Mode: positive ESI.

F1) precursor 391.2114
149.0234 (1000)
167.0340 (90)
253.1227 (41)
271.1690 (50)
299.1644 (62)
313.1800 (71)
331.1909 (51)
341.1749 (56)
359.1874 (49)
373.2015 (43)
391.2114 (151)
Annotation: Composition C22H31O6+; not identified further. RT 584 s.
Peaks:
391.2114 C22H31O6+ precursor
373.2015 C22H29O5+
341.1749 C21H25O4+
331.1909 C20H27O4+
313.1800 C20H25O3+
299.1644 C19H23O3+
271.1690 C18H23O2+
167.0340 C8H7O4+
149.0234 C8H5O3+

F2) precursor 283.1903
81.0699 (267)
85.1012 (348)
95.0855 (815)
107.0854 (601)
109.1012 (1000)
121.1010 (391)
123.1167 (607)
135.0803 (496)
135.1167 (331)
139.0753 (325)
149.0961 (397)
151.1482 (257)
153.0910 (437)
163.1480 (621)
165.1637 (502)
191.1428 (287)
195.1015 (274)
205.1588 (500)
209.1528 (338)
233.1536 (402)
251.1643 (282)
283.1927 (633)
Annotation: No annotation. RT 607 s.

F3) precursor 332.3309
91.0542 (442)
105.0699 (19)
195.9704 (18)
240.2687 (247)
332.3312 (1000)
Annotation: [M]+ of C23H42N: Benzyl-dimethyl-tetradecylammonium, CCCCCCCCCCCCCC[N+](C)(C)Cc1ccccc1, or an isomer much like it. RT 648 s.
Peaks:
332.3312 C23H42N+ precursor
240.2687 C16H34N+
105.0699 C8H9+
91.0542 C7H7+
Candidates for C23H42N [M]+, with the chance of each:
Benzyl-dimethyl-tetradecylammonium, CCCCCCCCCCCCCC[N+](C)(C)Cc1ccccc1 (98%)
other (2%)

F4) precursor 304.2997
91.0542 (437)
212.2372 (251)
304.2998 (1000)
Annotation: Composition C21H38N+; not identified further. Class: Benzene and substituted derivatives. RT 611 s.
Peaks:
304.2998 C21H38N+ precursor
212.2372 C14H30N+
91.0542 C7H7+

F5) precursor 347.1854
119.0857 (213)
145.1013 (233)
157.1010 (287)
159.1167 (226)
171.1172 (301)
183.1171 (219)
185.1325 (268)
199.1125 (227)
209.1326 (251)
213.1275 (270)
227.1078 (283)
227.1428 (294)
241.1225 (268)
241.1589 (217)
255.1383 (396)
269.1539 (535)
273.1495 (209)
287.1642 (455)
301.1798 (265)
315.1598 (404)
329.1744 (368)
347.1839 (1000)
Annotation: Composition C20H27O5+; not identified further. RT 595 s.
Peaks:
347.1839 C20H27O5+ precursor
329.1744 C20H25O4+
315.1598 C19H23O4+
301.1798 C19H25O3+
287.1642 C18H23O3+
273.1495 C17H21O3+
269.1539 C18H21O2+
255.1383 C17H19O2+
241.1589 C17H21O+
241.1225 C16H17O2+
227.1428 C16H19O+
213.1275 C15H17O+
209.1326 C16H17+
199.1125 C14H15O+
185.1325 C14H17+
183.1171 C14H15+
171.1172 C13H15+
159.1167 C12H15+
157.1010 C12H13+
145.1013 C11H13+
119.0857 C9H11+

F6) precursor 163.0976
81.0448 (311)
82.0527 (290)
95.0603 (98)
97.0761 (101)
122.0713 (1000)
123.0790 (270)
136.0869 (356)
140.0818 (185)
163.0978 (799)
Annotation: Composition C8H11N4+; not identified further. RT 665 s.
Peaks:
163.0978 C8H11N4+ precursor
136.0869 C7H10N3+
123.0790 C6H9N3+•
122.0713 C6H8N3+
97.0761 C5H9N2+
95.0603 C5H7N2+
81.0448 C4H5N2+

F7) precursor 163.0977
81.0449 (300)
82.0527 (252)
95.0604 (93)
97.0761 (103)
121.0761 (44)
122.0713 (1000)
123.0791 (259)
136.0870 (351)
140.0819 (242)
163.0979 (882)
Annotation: Composition C8H11N4+; not identified further. RT 659 s.
Peaks:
163.0979 C8H11N4+ precursor
136.0870 C7H10N3+
123.0791 C6H9N3+•
122.0713 C6H8N3+
121.0761 C7H9N2+
97.0761 C5H9N2+
95.0604 C5H7N2+
81.0449 C4H5N2+

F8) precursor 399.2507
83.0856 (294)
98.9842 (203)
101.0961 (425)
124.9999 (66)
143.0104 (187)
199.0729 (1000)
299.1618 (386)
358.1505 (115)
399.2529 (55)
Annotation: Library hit: Tri(butoxyethyl)phosphate; C18H39O7P; [M+H]+; CCCCOCCOP(=O)(OCCOCCCC)OCCOCCCC. RT 626 s.
Peaks:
399.2529 C18H40O7P+ precursor
299.1618 C12H28O6P+ (piece *OP(=O)(OCCOCCCC)OCCOCCCC)
199.0729 C6H16O5P+
143.0104 C2H8O5P+
124.9999 C2H6O4P+
101.0961 C6H13O+ (piece *CCOCCCC)
98.9842 H4O4P+
83.0856 C6H11+

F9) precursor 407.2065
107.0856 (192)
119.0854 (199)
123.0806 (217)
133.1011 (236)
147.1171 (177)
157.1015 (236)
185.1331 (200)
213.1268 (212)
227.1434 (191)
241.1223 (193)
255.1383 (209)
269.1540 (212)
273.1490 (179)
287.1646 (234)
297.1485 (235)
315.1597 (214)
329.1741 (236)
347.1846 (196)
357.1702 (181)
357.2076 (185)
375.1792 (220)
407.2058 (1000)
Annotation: C22H31O7+; most likely C22H30O7 as [M+H]+. No structure assigned. RT 594 s.
Peaks:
407.2058 C22H31O7+ precursor
375.1792 C21H27O6+
357.1702 C21H25O5+
347.1846 C20H27O5+
329.1741 C20H25O4+
315.1597 C19H23O4+
297.1485 C19H21O3+
287.1646 C18H23O3+
273.1490 C17H21O3+
269.1540 C18H21O2+
255.1383 C17H19O2+
241.1223 C16H17O2+
227.1434 C16H19O+
213.1268 C15H17O+
185.1331 C14H17+
157.1015 C12H13+
147.1171 C11H15+
133.1011 C10H13+
123.0806 C8H11O+
119.0854 C9H11+
107.0856 C8H11+

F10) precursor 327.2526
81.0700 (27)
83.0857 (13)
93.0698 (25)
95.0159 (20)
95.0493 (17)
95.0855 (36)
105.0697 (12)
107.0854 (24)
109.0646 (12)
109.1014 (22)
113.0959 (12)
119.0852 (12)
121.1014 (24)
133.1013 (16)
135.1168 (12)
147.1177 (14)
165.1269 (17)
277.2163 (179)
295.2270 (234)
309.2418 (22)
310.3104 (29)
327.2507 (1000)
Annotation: No annotation. RT 638 s.

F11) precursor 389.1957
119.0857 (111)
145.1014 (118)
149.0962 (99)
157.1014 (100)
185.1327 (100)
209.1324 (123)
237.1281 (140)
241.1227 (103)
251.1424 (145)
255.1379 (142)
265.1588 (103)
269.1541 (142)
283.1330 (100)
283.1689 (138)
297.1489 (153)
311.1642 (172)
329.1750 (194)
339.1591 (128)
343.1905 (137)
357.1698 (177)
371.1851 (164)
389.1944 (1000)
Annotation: Composition C22H29O6+; not identified further. RT 577 s.
Peaks:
389.1944 C22H29O6+ precursor
371.1851 C22H27O5+
357.1698 C21H25O5+
343.1905 C21H27O4+
339.1591 C21H23O4+
329.1750 C20H25O4+
311.1642 C20H23O3+
297.1489 C19H21O3+
283.1689 C19H23O2+
283.1330 C18H19O3+
269.1541 C18H21O2+
265.1588 C19H21O+
255.1379 C17H19O2+
251.1424 C18H19O+
241.1227 C16H17O2+
237.1281 C17H17O+
209.1324 C16H17+
185.1327 C14H17+
157.1014 C12H13+
149.0962 C10H13O+
145.1014 C11H13+
119.0857 C9H11+

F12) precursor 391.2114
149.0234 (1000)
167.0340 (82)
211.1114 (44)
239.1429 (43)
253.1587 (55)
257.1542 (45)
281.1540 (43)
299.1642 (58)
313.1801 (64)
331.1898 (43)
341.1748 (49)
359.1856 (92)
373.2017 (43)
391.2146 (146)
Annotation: Composition C22H31O6+; not identified further. RT 592 s.
Peaks:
391.2146 C22H31O6+ precursor
373.2017 C22H29O5+
359.1856 C21H27O5+
341.1748 C21H25O4+
331.1898 C20H27O4+
313.1801 C20H25O3+
299.1642 C19H23O3+
281.1540 C19H21O2+
257.1542 C17H21O2+
253.1587 C18H21O+
239.1429 C17H19O+
211.1114 C15H15O+
167.0340 C8H7O4+
149.0234 C8H5O3+

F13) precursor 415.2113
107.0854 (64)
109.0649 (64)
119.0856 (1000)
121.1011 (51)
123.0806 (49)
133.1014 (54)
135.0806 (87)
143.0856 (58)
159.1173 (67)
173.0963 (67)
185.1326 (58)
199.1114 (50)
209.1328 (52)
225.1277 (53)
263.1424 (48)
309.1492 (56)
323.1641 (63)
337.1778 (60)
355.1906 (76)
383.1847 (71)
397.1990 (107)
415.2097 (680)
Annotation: Composition C24H31O6+; not identified further. RT 585 s.
Peaks:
415.2097 C24H31O6+ precursor
383.1847 C23H27O5+
355.1906 C22H27O4+
323.1641 C21H23O3+
309.1492 C20H21O3+
263.1424 C19H19O+
225.1277 C16H17O+
209.1328 C16H17+
199.1114 C14H15O+
185.1326 C14H17+
173.0963 C12H13O+
159.1173 C12H15+
143.0856 C11H11+
135.0806 C9H11O+
133.1014 C10H13+
123.0806 C8H11O+
121.1011 C9H13+
119.0856 C9H11+
109.0649 C7H9O+
107.0854 C8H11+

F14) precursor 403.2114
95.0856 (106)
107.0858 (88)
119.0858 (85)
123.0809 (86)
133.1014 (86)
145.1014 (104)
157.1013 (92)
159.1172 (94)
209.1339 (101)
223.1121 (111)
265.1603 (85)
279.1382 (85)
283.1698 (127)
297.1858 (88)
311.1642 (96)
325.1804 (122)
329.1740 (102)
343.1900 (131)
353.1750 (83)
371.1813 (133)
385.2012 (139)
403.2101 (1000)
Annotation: Composition C23H31O6+; not identified further. RT 598 s.
Peaks:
403.2101 C23H31O6+ precursor
385.2012 C23H29O5+
353.1750 C22H25O4+
343.1900 C21H27O4+
329.1740 C20H25O4+
325.1804 C21H25O3+
311.1642 C20H23O3+
297.1858 C20H25O2+
283.1698 C19H23O2+
223.1121 C16H15O+
159.1172 C12H15+
157.1013 C12H13+
145.1014 C11H13+
133.1014 C10H13+
123.0809 C8H11O+
119.0858 C9H11+
107.0858 C8H11+
95.0856 C7H11+
Candidates, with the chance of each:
Cortisone acetate, CC(=O)OCC(=O)C1(O)CCC2C3CCC4=CC(=O)CCC4(C)C3C(=O)CC21C as [M+H]+ (40%)
COC1=CC(C)C2CC3OC(O)CC4C(C)C(=O)C(OC(C)=O)C(C2(C)C1=O)C34C as [M+H-H2O]+ (in silico) (3%)
other (57%)

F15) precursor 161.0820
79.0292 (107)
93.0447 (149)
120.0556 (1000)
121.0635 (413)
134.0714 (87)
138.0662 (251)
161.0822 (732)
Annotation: Composition C8H9N4+; not identified further. RT 666 s.
Peaks:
161.0822 C8H9N4+ precursor
134.0714 C7H8N3+
121.0635 C6H7N3+•
120.0556 C6H6N3+
93.0447 C5H5N2+
79.0292 C4H3N2+

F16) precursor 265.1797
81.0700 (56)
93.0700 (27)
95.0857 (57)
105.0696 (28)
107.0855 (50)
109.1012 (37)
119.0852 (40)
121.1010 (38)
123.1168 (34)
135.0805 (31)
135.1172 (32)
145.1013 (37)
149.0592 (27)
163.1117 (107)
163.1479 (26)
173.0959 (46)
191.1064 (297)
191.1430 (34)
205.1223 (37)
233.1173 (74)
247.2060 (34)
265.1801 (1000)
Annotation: Composition C16H25O3+; not identified further. RT 629 s.
Peaks:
265.1801 C16H25O3+ precursor
205.1223 C13H17O2+
191.1430 C13H19O+
191.1064 C12H15O2+
163.1479 C12H19+
163.1117 C11H15O+
149.0592 C9H9O2+
145.1013 C11H13+
135.1172 C10H15+
135.0805 C9H11O+
123.1168 C9H15+
121.1010 C9H13+
119.0852 C9H11+
109.1012 C8H13+
107.0855 C8H11+
105.0696 C8H9+
95.0857 C7H11+
93.0700 C7H9+
81.0700 C6H9+

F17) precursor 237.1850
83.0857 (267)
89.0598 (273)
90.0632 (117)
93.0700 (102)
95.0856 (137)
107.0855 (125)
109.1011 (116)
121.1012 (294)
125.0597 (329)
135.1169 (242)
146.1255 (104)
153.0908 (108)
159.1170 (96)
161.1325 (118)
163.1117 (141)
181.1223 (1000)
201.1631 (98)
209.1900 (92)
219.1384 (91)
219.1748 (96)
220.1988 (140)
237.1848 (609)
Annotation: Composition C15H25O2+; not identified further. RT 598 s.
Peaks:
237.1848 C15H25O2+ precursor
219.1748 C15H23O+
209.1900 C14H25O+
201.1631 C15H21+
181.1223 C11H17O2+
163.1117 C11H15O+
161.1325 C12H17+
159.1170 C12H15+
153.0908 C9H13O2+
135.1169 C10H15+
125.0597 C7H9O2+
121.1012 C9H13+
109.1011 C8H13+
107.0855 C8H11+
95.0856 C7H11+
93.0700 C7H9+
83.0857 C6H11+

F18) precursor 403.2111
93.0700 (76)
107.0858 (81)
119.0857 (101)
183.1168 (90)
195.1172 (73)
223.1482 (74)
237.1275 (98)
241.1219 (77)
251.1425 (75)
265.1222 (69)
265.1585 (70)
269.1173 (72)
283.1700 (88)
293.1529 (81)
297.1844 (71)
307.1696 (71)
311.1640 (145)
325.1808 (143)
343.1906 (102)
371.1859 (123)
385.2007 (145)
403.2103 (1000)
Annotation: Composition C23H31O6+; not identified further. RT 587 s.
Peaks:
403.2103 C23H31O6+ precursor
385.2007 C23H29O5+
371.1859 C22H27O5+
343.1906 C21H27O4+
325.1808 C21H25O3+
311.1640 C20H23O3+
307.1696 C21H23O2+
297.1844 C20H25O2+
293.1529 C20H21O2+
283.1700 C19H23O2+
269.1173 C17H17O3+
265.1585 C19H21O+
251.1425 C18H19O+
241.1219 C16H17O2+
237.1275 C17H17O+
223.1482 C17H19+
195.1172 C15H15+
183.1168 C14H15+
119.0857 C9H11+
107.0858 C8H11+
93.0700 C7H9+

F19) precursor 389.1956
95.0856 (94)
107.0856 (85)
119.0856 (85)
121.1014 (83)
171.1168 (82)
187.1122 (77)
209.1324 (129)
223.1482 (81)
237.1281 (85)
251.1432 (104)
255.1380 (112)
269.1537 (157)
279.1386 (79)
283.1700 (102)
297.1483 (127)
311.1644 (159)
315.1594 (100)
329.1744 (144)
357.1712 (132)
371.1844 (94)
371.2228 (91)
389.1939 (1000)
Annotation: Composition C22H29O6+; not identified further. RT 586 s.
Peaks:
389.1939 C22H29O6+ precursor
371.1844 C22H27O5+
329.1744 C20H25O4+
315.1594 C19H23O4+
311.1644 C20H23O3+
297.1483 C19H21O3+
283.1700 C19H23O2+
279.1386 C19H19O2+
269.1537 C18H21O2+
255.1380 C17H19O2+
251.1432 C18H19O+
237.1281 C17H17O+
223.1482 C17H19+
209.1324 C16H17+
187.1122 C13H15O+
171.1168 C13H15+
121.1014 C9H13+
119.0856 C9H11+
107.0856 C8H11+
95.0856 C7H11+

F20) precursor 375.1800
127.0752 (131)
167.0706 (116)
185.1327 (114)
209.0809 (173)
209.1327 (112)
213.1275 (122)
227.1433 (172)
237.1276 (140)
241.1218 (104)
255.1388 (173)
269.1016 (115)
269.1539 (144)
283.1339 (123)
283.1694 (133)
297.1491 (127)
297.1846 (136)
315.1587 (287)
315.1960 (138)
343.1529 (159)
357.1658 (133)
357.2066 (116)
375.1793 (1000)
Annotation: Composition C21H27O6+; not identified further. RT 584 s.
Peaks:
375.1793 C21H27O6+ precursor
315.1587 C19H23O4+
297.1846 C20H25O2+
297.1491 C19H21O3+
283.1694 C19H23O2+
283.1339 C18H19O3+
269.1539 C18H21O2+
269.1016 C13H17O6+
255.1388 C17H19O2+
241.1218 C16H17O2+
237.1276 C17H17O+
227.1433 C16H19O+
213.1275 C15H17O+
209.1327 C16H17+
209.0809 C11H13O4+
185.1327 C14H17+
167.0706 C9H11O3+
127.0752 C7H11O2+

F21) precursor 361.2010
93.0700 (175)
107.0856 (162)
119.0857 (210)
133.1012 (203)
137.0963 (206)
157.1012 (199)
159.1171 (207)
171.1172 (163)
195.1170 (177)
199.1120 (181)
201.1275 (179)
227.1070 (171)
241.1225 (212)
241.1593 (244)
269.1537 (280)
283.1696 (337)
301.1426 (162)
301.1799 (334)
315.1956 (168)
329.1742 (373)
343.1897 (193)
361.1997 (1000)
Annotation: Composition C21H29O5+; not identified further. RT 598 s.
Peaks:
361.1997 C21H29O5+ precursor
343.1897 C21H27O4+
329.1742 C20H25O4+
315.1956 C20H27O3+
301.1799 C19H25O3+
301.1426 C18H21O4+
283.1696 C19H23O2+
269.1537 C18H21O2+
241.1593 C17H21O+
241.1225 C16H17O2+
227.1070 C15H15O2+
201.1275 C14H17O+
199.1120 C14H15O+
195.1170 C15H15+
171.1172 C13H15+
159.1171 C12H15+
157.1012 C12H13+
137.0963 C9H13O+
133.1012 C10H13+
119.0857 C9H11+
107.0856 C8H11+
93.0700 C7H9+

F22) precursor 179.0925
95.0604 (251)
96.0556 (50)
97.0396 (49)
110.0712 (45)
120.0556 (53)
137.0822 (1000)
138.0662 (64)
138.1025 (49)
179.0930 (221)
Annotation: Composition C8H11N4O+; not identified further. RT 664 s.
Peaks:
179.0930 C8H11N4O+ precursor
138.0662 C6H8N3O+
137.0822 C6H9N4+
120.0556 C6H6N3+
110.0712 C5H8N3+
97.0396 C4H5N2O+
96.0556 C4H6N3+
95.0604 C5H7N2+

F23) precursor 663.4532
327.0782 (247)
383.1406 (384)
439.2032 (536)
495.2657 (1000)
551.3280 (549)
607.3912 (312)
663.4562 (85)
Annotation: [M+H]+ of Tris(2,4-di-tert-butylphenyl)phosphate (C42H63O4P); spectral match. CC(C)(C)c1ccc(OP(=O)(Oc2ccc(C(C)(C)C)cc2C(C)(C)C)Oc2ccc(C(C)(C)C)cc2C(C)(C)C)c(C(C)(C)C)c1. RT 667 s.
Peaks:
663.4562 C42H64O4P+ precursor
607.3912 C38H56O4P+
551.3280 C34H48O4P+
495.2657 C30H40O4P+
439.2032 C26H32O4P+
383.1406 C22H24O4P+

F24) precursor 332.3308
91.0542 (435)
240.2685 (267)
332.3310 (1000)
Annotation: Composition C23H42N+; not identified further. RT 642 s.
Peaks:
332.3310 C23H42N+ precursor
240.2685 C16H34N+
91.0542 C7H7+

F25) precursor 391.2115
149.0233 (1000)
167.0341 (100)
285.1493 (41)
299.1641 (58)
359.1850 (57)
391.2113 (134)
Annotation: Composition C22H31O6+; not identified further. RT 614 s.
Peaks:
391.2113 C22H31O6+ precursor
359.1850 C21H27O5+
299.1641 C19H23O3+
285.1493 C18H21O3+
167.0341 C8H7O4+
149.0233 C8H5O3+

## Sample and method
Source given for the study: environmental samples
Instrument: Q Exactive
Study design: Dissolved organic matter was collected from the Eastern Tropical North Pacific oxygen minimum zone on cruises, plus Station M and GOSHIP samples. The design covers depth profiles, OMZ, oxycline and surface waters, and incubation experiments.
Extract: solid phase extraction (PPL), methanol
Method: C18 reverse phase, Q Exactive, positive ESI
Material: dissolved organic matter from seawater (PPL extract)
Study: Lab ETNP 2017 and 2018
MassIVE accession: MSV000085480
